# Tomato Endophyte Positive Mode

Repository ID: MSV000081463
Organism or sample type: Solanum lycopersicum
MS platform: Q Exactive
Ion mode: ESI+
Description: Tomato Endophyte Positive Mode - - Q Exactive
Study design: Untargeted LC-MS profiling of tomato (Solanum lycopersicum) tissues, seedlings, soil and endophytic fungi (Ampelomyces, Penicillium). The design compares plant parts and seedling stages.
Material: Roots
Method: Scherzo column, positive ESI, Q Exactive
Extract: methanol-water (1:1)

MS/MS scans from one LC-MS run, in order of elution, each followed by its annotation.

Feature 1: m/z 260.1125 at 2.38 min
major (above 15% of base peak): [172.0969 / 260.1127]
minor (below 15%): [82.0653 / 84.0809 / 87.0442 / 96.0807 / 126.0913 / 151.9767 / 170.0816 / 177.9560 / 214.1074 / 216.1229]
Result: The ion is C11H18NO6+.
Assigned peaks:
  260.1127 C11H18NO6+ (precursor)
  172.0969 C8H14NO3+ (C3H4O3 lost)
  126.0913 C7H12NO+ (C4H6O5 lost)
  84.0809 C5H10N+ (C6H8O6 lost)

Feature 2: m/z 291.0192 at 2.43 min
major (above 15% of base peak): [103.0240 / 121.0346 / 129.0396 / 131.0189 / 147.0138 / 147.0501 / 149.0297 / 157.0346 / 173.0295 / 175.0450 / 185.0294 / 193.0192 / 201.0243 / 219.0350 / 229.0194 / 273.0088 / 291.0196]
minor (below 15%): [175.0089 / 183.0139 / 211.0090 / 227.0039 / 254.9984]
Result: Unassigned.

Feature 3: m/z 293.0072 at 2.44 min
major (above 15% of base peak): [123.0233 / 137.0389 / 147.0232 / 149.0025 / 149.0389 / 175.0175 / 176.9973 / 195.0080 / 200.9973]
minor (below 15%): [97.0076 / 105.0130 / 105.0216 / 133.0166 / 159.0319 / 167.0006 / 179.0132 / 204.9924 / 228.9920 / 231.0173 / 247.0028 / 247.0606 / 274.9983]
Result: No confident match or formula.

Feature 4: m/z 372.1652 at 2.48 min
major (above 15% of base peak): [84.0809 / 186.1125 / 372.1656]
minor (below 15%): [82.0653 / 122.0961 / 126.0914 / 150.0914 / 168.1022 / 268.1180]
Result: The ion is best explained as C17H26NO8+.
Assigned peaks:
  372.1656 C17H26NO8+ (precursor)
  186.1125 C9H16NO3+ (C8H10O5 lost)

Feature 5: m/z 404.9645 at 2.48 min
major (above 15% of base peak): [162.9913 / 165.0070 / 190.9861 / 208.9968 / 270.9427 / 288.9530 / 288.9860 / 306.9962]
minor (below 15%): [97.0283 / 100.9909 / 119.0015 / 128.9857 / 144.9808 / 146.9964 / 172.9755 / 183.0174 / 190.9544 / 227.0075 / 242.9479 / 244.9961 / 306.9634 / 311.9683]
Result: Unknown.

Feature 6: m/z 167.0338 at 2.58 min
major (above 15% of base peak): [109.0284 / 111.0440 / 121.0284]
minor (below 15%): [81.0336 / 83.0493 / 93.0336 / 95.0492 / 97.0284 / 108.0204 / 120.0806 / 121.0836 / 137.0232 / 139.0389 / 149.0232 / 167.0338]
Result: The ion is C8H7O4+.
Assigned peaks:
  167.0338 C8H7O4+ (precursor)
  149.0232 C8H5O3+ (H2O lost)
  121.0284 C7H5O2+ (CH2O2 lost)
  111.0440 C6H7O2+ (C2O2 lost)
  109.0284 C6H5O2+ (C2H2O2 lost)
  97.0284 C5H5O2+ (C3H2O2 lost)
  83.0493 C5H7O+ (C3O3 lost)
  81.0336 C5H5O+ (C3H2O3 lost)

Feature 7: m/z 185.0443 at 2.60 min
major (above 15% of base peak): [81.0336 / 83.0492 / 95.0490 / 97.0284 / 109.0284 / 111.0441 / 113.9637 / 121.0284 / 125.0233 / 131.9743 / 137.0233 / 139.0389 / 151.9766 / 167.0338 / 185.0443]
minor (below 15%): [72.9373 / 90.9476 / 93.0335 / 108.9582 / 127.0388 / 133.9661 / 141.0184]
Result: The ion is C8H9O5+.
Assigned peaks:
  185.0443 C8H9O5+ (precursor)
  167.0338 C8H7O4+ (H2O lost)
  141.0184 C6H5O4+ (C2H4O lost)
  139.0389 C7H7O3+ (CH2O2 lost)
  137.0233 C7H5O3+ (CH4O2 lost)
  127.0388 C6H7O3+ (C2H2O2 lost)
  125.0233 C6H5O3+ (C2H4O2 lost)
  121.0284 C7H5O2+ (CH2O2 + H2O lost)
  111.0441 C6H7O2+ (C2H2O3 lost)
  109.0284 C6H5O2+ (C2H4O3 lost)
  97.0284 C5H5O2+ (C3H4O3 lost)
  95.0490 C6H7O+ (C2H2O4 lost)
  93.0335 C6H5O+ (C2H4O4 lost)
  83.0492 C5H7O+ (C3H2O4 lost)
  81.0336 C5H5O+ (C3H4O4 lost)

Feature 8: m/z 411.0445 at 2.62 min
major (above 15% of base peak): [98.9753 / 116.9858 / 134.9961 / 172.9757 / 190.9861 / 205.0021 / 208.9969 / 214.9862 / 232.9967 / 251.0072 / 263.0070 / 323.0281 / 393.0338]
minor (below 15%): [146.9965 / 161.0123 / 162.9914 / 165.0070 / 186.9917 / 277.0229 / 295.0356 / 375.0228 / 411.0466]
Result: C10H21O13P2+ fits the precursor and fragments; [M+H]+ of C10H20O13P2. Structure not assigned.
Assigned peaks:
  411.0466 C10H21O13P2+ (precursor)
  393.0338 C10H19O12P2+ (H2O lost)
  375.0228 C10H17O11P2+ (2 H2O lost)
  323.0281 C7H17O10P2+ (C3H4O3 lost)
  295.0356 C6H17O9P2+ (C4H4O4 lost)
  277.0229 C6H15O8P2+ (C4H6O5 lost)
  263.0070 C5H13O8P2+ (C5H8O5 lost)
  251.0072 C4H13O8P2+ (C6H8O5 lost)
  232.9967 C4H11O7P2+ (C6H10O6 lost)
  214.9862 C4H9O6P2+ (C6H12O7 lost)
  208.9969 C2H11O7P2+
  205.0021 C3H11O6P2+
  190.9861 C2H9O6P2+
  186.9917 C3H9O5P2+
  172.9757 C2H7O5P2+
  165.0070 CH11O5P2+
  162.9914 CH9O5P2+
  161.0123 C2H11O4P2+
  146.9965 CH9O4P2+
  116.9858 H7O3P2+
